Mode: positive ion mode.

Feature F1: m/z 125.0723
42.0341 41 C2H4N+ (loss of C4H5NO)
43.0318 6
55.0543 10 C4H7+ (loss of C2H2N2O)
57.0323 9 C3H5O+ (loss of C3H4N2)
66.0320 3
69.0344 10 C4H5O+ (loss of C2H4N2)
77.0380 7
80.0495 5 C5H6N+ (loss of CH3NO)
84.0449 100 C4H6NO+ (loss of C2H3N)
96.0676 13
107.0619 4
125.0740 50
ID: Composition C6H9N2O+; not identified further.

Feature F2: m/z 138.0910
41.0387 6 C3H5+ (loss of C5H7NO)
67.0540 8 C5H7+ (loss of C3H5NO)
68.0504 2
79.0544 16 C6H7+ (loss of C2H5NO)
91.0403 4
92.8702 2
93.0714 3
94.0656 11 C6H8N+ (loss of C2H4O)
95.0738 11
96.0900 6
120.0781 3
121.0887 57 C8H11N+•
138.0909 100 C8H12NO+ precursor
ID: C8H12NO+; most likely C8H11NO as [M+H]+. No structure assigned.
Possible structures (probability): 2,4,6-Trimethylpyridine 1-oxide, Cc1cc(C)[n+]([O-])c(C)c1 as [M+H]+ (25%); 1-hydroxy-2,4,5-trimethylpyridin-1-ium, Cc1cc(C)[n+](O)cc1C as [M]+ (13%); 1-hydroxy-2,3,6-trimethylpyridin-1-ium, Cc1ccc(C)[n+](O)c1C as [M]+ (9%); 1-hydroxy-2,3,4-trimethylpyridin-1-ium, Cc1cc[n+](O)c(C)c1C as [M]+ (7%); 2,3,5-trimethyl-1-oxidopyridin-1-ium, Cc1cc(C)c(C)[n+]([O-])c1 as [M+H]+ (4%); other (42%)

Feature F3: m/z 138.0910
43.0190 7
56.0511 4
67.0541 2 C5H7+ (loss of C3H5NO)
69.0694 2 C5H9+ (loss of C3H3NO)
79.0532 6 C6H7+ (loss of C2H5NO)
91.0560 4
93.0685 4
94.0658 5 C6H8N+ (loss of C2H4O)
95.0722 10
96.0814 3 C6H10N+ (loss of C2H2O)
97.0654 2 C6H9O+ (loss of C2H3N)
120.0812 3 C8H10N+ (loss of H2O)
121.0886 53 C8H11N+•
123.0669 4
138.0903 100 C8H12NO+ precursor
ID: C8H12NO+; most likely C8H11NO as [M+H]+. No structure assigned.
Possible structures (probability): 2,4,6-Trimethylpyridine 1-oxide, Cc1cc(C)[n+]([O-])c(C)c1 as [M+H]+ (25%); 1-hydroxy-2,4,5-trimethylpyridin-1-ium, Cc1cc(C)[n+](O)cc1C as [M]+ (13%); 1-hydroxy-2,3,6-trimethylpyridin-1-ium, Cc1ccc(C)[n+](O)c1C as [M]+ (9%); 1-hydroxy-2,3,4-trimethylpyridin-1-ium, Cc1cc[n+](O)c(C)c1C as [M]+ (7%); 2,3,5-trimethyl-1-oxidopyridin-1-ium, Cc1cc(C)c(C)[n+]([O-])c1 as [M+H]+ (4%); other (42%)

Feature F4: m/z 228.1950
55.0545 53 C4H7+
71.0857 6 C5H11+
81.0703 74 C6H9+
81.1067 4
85.0627 8
88.0520 5
91.0497 8
93.0701 29 C7H9+
95.0860 100 C7H11+
95.1229 4
96.0243 17
97.0995 5
99.0768 10
109.0602 9
133.0993 7
141.0871 9
147.1154 26
160.0350 27
164.1143 22
210.1823 8
211.1659 23
ID: Composition C13H26NO2+; not identified further.

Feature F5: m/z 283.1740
45.0341 100 C2H5O+
62.9899 6
69.0694 9 C5H9+
89.0601 62 C4H9O2+ from *CCOCCO
90.0608 6
117.0682 5
133.0849 15 C6H13O3+ from *CCOCCOCCO
ID: Best structure, with high confidence: Hexaethylene glycol, OCCOCCOCCOCCOCCOCCO (C12H26O7, [M+H]+). Likely class: Organooxygen compounds.
Possible structures for C12H26O7 [M+H]+ (probability): Hexaethylene glycol, OCCOCCOCCOCCOCCOCCO (94%); other (6%)

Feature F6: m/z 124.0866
42.0343 56 C2H4N+ (loss of C4H6N2)
55.0536 3 C4H7+ (loss of C2H3N3)
66.0341 8 C4H4N+ (loss of C2H6N2)
79.0531 4
83.0605 40 C4H7N2+ (loss of C2H3N)
94.0646 3
96.0800 2
107.0612 11 C6H7N2+ (loss of NH3)
108.0443 4
122.0191 3
124.0868 100 C6H10N3+ precursor
ID: Composition C6H10N3+; not identified further. May be an in-source fragment.

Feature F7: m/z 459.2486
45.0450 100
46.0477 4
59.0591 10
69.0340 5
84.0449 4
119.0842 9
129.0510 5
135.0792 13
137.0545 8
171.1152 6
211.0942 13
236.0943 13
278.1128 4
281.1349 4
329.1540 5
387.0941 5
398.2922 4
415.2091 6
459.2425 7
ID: No confident match or formula.

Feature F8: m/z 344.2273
45.0343 59 C2H5O+
45.0450 29
71.0846 9 C5H11+
73.0288 6 C3H5O2+
89.0597 100 C4H9O2+ from *CCOCCO
109.0675 6
113.0584 6
133.0859 56 C6H13O3+ from *CCOCCOCCO
134.0876 15
175.1419 6
177.1140 12 C11H15NO+•
179.1051 5 C11H15O2+
203.1084 4
281.1377 5
287.8902 3
327.2010 8 C14H31O8+ (loss of NH3)
ID: Best structure, with high confidence: heptaethylene glycol, OCCOCCOCCOCCOCCOCCOCCO (C14H30O8, [M+NH4]+). Likely class: Organooxygen compounds.
Possible structures for C14H30O8 [M+NH4]+ (probability): heptaethylene glycol, OCCOCCOCCOCCOCCOCCOCCO (95%); other (5%)

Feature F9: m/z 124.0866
42.0345 56 C2H4N+ (loss of C4H6N2)
66.0331 7 C4H4N+ (loss of C2H6N2)
79.0537 7
82.0724 3
83.0606 58 C4H7N2+ (loss of C2H3N)
96.0884 3
107.0609 4 C6H7N2+ (loss of NH3)
124.0866 100 C6H10N3+ precursor
ID: Composition C6H10N3+; not identified further.

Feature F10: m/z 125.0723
41.0392 34 C3H5+ (loss of C3H4N2O)
42.0343 98 C2H4N+ (loss of C4H5NO)
43.0181 48 C2H3O+ (loss of C4H6N2)
58.0640 24 C3H8N+ (loss of C3HNO)
66.0318 10
84.0448 100 C4H6NO+ (loss of C2H3N)
107.0582 24
108.0641 14
110.0362 9
125.0702 32 C6H9N2O+ precursor
ID: Composition C6H9N2O+; not identified further.

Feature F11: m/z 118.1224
44.0500 82 C2H6N+ (loss of C4H10O)
45.0340 40 C2H5O+ (loss of C4H11N)
46.0658 9 C2H8N+ (loss of C4H8O)
58.0653 100 C3H8N+ (loss of C3H8O)
59.0729 87
72.0812 68 C4H10N+ (loss of C2H6O)
74.0967 9 C4H12N+ (loss of C2H4O)
86.0958 4
100.1109 25 C6H14N+ (loss of H2O)
118.1224 18 C6H16NO+ precursor
ID: C6H15NO, [M+H]+: N,N-Diethylethanolamine or an isomer (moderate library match). CCN(CC)CCO. Belongs to Organic nitrogen compounds > Organonitrogen compounds.

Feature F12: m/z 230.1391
42.0341 25 C2H4N+
56.0595 8
57.0687 2 C4H9+
80.0507 2
82.0646 7 C5H8N+
85.1016 5 C6H13+
107.0586 3
124.0860 50 C6H10N3+
148.0865 20 C8H10N3+ (loss of C4H6N2)
149.0808 18
172.0836 10
189.1097 4
212.1989 4
230.1393 100 C12H16N5+ precursor
ID: Composition C12H16N5+; not identified further. Likely class: Diazines.

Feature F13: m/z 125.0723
42.0345 100 C2H4N+ (loss of C4H5NO)
43.0181 9 C2H3O+ (loss of C4H6N2)
43.0384 3
44.0137 13 CH2NO+ (loss of C5H7N)
58.0646 6 C3H8N+ (loss of C3HNO)
66.0331 5 C4H4N+ (loss of C2H5NO)
80.0584 12
83.0597 9 C4H7N2+ (loss of C2H2O)
84.0449 50 C4H6NO+ (loss of C2H3N)
107.0659 19
108.0638 10
110.0800 5
125.0689 23
ID: Composition C6H9N2O+; not identified further.

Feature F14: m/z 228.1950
69.0699 54 C5H9+
81.0696 87 C6H9+
83.0469 11
83.0848 42 C6H11+
95.0855 100 C7H11+
97.0619 3
97.1005 45 C7H13+
108.0564 10 C7H8O+•
140.0683 20
ID: Composition C13H26NO2+; not identified further.

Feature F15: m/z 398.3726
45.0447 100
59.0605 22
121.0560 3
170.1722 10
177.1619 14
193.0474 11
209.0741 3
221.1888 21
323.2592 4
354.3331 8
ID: No annotation.

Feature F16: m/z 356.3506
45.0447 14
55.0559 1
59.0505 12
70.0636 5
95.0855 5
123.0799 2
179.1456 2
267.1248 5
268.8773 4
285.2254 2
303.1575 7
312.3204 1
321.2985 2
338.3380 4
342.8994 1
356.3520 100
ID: No annotation.

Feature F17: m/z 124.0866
42.0346 62 C2H4N+ (loss of C4H6N2)
68.0586 3
83.0604 65 C4H7N2+ (loss of C2H3N)
84.0667 3
106.0653 4
107.0600 15 C6H7N2+ (loss of NH3)
108.0434 3
124.0861 100 C6H10N3+ precursor
ID: Composition C6H10N3+; not identified further. May be an in-source fragment.

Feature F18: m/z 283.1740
45.0342 100 C2H5O+
89.0600 45 C4H9O2+ from *CCOCCO
96.9223 7
107.0839 6
123.0773 5
177.0494 7
177.0881 20
199.1104 5
241.1266 4
ID: Best structure, with high confidence: Hexaethylene glycol, OCCOCCOCCOCCOCCOCCO (C12H26O7, [M+H]+). Likely class: Organooxygen compounds.
Possible structures for C12H26O7 [M+H]+ (probability): Hexaethylene glycol, OCCOCCOCCOCCOCCOCCO (94%); other (6%)

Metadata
Species: Homo sapiens
Mass spectrometer: 6545 Q-TOF LC/MS
Dataset: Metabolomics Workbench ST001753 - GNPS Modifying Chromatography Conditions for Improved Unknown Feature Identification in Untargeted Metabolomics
